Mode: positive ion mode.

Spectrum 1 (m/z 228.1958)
**medium (8-33%)** 97.1016 [C7H13+] 119.0857 [C9H11+] 133.1013 [C10H13+] 228.1962 [C13H26NO2+ precursor]
**strong (above 33% of base peak)** 81.0705 [C6H9+] 83.0861 [C6H11+] 95.0860 [C7H11+] 109.1015 [C8H13+] 175.1481 [C13H19+] 193.1588 [C13H21O+]
Call: Composition C13H26NO2+; not identified further. Confidence 1.00. Eluted at 508 s.

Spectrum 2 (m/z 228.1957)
**medium (8-33%)** 97.1016 [C7H13+] 119.0859 [C9H11+] 133.1014 [C10H13+] 228.1955 [C13H26NO2+ precursor]
**strong (above 33% of base peak)** 81.0705 [C6H9+] 83.0861 [C6H11+] 95.0860 [C7H11+] 109.1015 [C8H13+] 175.1481 [C13H19+] 193.1588 [C13H21O+]
Call: Composition C13H26NO2+; not identified further. Confidence 1.00. Eluted at 513 s.

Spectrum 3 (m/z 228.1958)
**medium (8-33%)** 97.1015 [C7H13+] 119.0858 [C9H11+] 133.1014 [C10H13+] 163.9402 193.1588 [C13H21O+]
**strong (above 33% of base peak)** 81.0704 [C6H9+] 83.0861 [C6H11+] 95.0860 [C7H11+] 109.1015 [C8H13+] 175.1481 [C13H19+]
Call: Composition C13H26NO2+; not identified further. Confidence 1.00. Eluted at 519 s.

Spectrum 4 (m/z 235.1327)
**medium (8-33%)** 85.0654 [C5H9O+] 95.0497 [C6H7O+] 107.0495 [C7H7O+] 149.0599 [C9H9O2+] 175.1119 [C12H15O+] 191.1067 [C12H15O2+] 235.1330 [C14H19O3+ precursor]
**strong (above 33% of base peak)** 113.0601 [C6H9O2+] 135.0806 [C9H11O+] 165.0911 [C10H13O2+]
Call: Composition C14H19O3+; not identified further. Confidence 1.00. Eluted at 537 s.

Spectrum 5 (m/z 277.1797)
**weak (below 8%)** 135.0807 [C9H11O+] 161.0967 [C11H13O+] 231.1740
**medium (8-33%)** 81.0706 [C6H9+] 109.0651 [C7H9O+] 111.0444 [C6H7O2+] 235.1692 [C15H23O2+] 259.1327 277.1794 [C17H25O3+ precursor]
**strong (above 33% of base peak)** 137.0598 [C8H9O2+]
Call: Composition C17H25O3+; not identified further. Confidence 1.00. Eluted at 540 s.

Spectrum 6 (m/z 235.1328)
**medium (8-33%)** 107.0495 [C7H7O+]
**strong (above 33% of base peak)** 85.0654 [C5H9O+] 113.0601 [C6H9O2+] 135.0806 [C9H11O+] 149.0598 [C9H9O2+] 161.0962 [C11H13O+] 165.0911 [C10H13O2+] 175.1120 [C12H15O+] 177.0911 [C11H13O2+] 235.1329 [C14H19O3+ precursor]
Call: Composition C14H19O3+; not identified further. Confidence 1.00. Eluted at 548 s.

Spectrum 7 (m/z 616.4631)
**weak (below 8%)** 87.0446 [C4H7O2+] 99.0809 [C6H11O+] 102.0679 133.0857 [C6H13O3+] 291.2173 [C15H31O5+]
**medium (8-33%)** 89.0601 [C4H9O2+] 115.0756 [C6H11O2+] 233.1743
**strong (above 33% of base peak)** 117.0913 [C6H13O2+] 175.1329 [C9H19O3+]
Call: [M+NH4]+ of C30H62O11: PPG (10), CC(O)COC(C)COC(C)COC(C)COC(C)COC(C)COC(C)COC(C)COC(C)COC(C)CO, or an isomer much like it. Confidence 0.93. Eluted at 548 s.
Structure candidates for C30H62O11 [M+NH4]+, most likely first: PPG (10), CC(O)COC(C)COC(C)COC(C)COC(C)COC(C)COC(C)COC(C)COC(C)COC(C)CO 0.47; CC(O)COC(C)COC(C)COC(C)COC(C)COCC(C)OCC(C)OCC(C)OCC(C)OCC(C)O 0.10; none of these 0.43

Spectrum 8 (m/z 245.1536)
**medium (8-33%)** 131.0858 [C10H11+]
**strong (above 33% of base peak)** 119.0858 [C9H11+] 143.0856 [C11H11+] 161.0961 [C11H13O+] 169.1011 [C13H13+] 183.1167 [C14H15+] 185.1322 [C14H17+] 187.1118 [C13H15O+] 227.1431 [C16H19O+] 245.1537 [C16H21O2+ precursor]
Call: Composition C16H21O2+; not identified further. Confidence 1.00. Eluted at 552 s.

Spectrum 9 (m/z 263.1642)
**medium (8-33%)** 95.0496 [C6H7O+] 117.0702 [C9H9+] 143.0855 [C11H11+] 161.0960 [C11H13O+] 169.1011 [C13H13+] 187.1116 [C13H15O+] 263.1648 [C16H23O3+ precursor]
**strong (above 33% of base peak)** 119.0858 [C9H11+] 149.0598 [C9H9O2+] 189.0911 [C12H13O2+]
Call: Composition C16H23O3+; not identified further. Confidence 1.00. Eluted at 552 s.

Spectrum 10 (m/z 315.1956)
**strong (above 33% of base peak)** 81.0706 [C6H9+] 91.0549 [C7H7+] 105.0703 [C8H9+] 117.0701 [C9H9+] 129.0701 [C10H9+] 131.0858 [C10H11+] 143.0857 [C11H11+] 185.1325 [C14H17+] 297.1850 [C20H25O2+] 315.1954 [C20H27O3+ precursor]
Call: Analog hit: Iloprost | CC#CCC(C)C(O)C=CC1C(O)CC2CC(=CCCCC(=O)O)CC21 | [M+H-H2O]+ | delta -28.0313 | -C2H4. That gives C20H27O3+. The formula is firmer than the structure. Eluted at 553 s.

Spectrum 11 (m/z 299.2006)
**medium (8-33%)** 81.0705 [C6H9+] 91.0547 [C7H7+] 117.0701 [C9H9+] 129.0702 [C10H9+] 143.0858 [C11H11+] 157.1012 [C12H13+] 171.1170 [C13H15+] 281.1888
**strong (above 33% of base peak)** 95.0861 [C7H11+] 299.1999 [C20H27O2+ precursor]
Call: Composition C20H27O2+; not identified further. Confidence 1.00. Eluted at 554 s.

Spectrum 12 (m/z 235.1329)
**medium (8-33%)** 121.0287 [C7H5O2+] 133.0650 [C9H9O+] 165.0911 [C10H13O2+] 175.1119 [C12H15O+] 235.1330 [C14H19O3+ precursor]
**strong (above 33% of base peak)** 85.0654 [C5H9O+] 113.0600 [C6H9O2+] 149.0598 [C9H9O2+] 161.0962 [C11H13O+] 177.0911 [C11H13O2+]
Call: Composition C14H19O3+; not identified further. Confidence 1.00. Eluted at 554 s.

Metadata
Organism or sample type: Pseudo-nitzschia antarctica
MS platform: Q Exactive
Preparation in this study: Cells extracted with 20% MeOH; supernatants enriched and desalted by PPL solid phase extraction. Q Exactive, top5 DDA MS/MS, positive mode.
Sample: extract: 20% methanol; material: cell extract; method: Q Exactive, positive mode, top5 DDA
Dataset: Pseudonitzschia Cell Extracts 191228
Tags: Pseudo-Nitzschia, Metabolomics, GNPS
